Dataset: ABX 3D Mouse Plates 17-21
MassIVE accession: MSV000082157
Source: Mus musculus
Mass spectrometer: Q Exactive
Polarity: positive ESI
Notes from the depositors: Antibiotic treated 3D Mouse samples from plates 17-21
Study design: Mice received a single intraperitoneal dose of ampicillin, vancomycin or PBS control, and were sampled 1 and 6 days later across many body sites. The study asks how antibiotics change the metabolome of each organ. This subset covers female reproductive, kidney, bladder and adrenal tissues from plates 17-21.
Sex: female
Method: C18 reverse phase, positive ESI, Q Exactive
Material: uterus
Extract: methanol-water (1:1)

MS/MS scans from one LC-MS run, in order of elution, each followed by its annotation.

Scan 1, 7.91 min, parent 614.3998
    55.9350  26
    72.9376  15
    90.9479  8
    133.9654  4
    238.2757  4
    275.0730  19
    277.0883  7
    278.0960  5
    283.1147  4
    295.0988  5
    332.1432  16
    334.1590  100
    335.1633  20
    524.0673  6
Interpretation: Unassigned.

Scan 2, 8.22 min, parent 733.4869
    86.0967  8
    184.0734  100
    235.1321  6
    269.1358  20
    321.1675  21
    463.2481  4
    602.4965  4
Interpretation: Not annotated.

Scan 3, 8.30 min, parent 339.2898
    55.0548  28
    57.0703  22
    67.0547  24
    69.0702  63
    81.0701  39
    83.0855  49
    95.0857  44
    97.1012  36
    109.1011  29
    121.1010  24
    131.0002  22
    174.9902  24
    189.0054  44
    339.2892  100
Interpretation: C21H39O3+; most likely C21H40O4 as [M+H-H2O]+. No structure assigned. Estimated probability 0.95.

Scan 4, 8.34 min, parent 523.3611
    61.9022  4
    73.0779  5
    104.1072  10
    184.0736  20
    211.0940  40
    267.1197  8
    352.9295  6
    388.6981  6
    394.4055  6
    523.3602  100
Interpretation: No annotation.

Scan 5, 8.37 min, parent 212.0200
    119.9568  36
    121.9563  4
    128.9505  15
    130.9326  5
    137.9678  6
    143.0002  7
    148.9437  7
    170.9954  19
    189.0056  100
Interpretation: Unassigned.
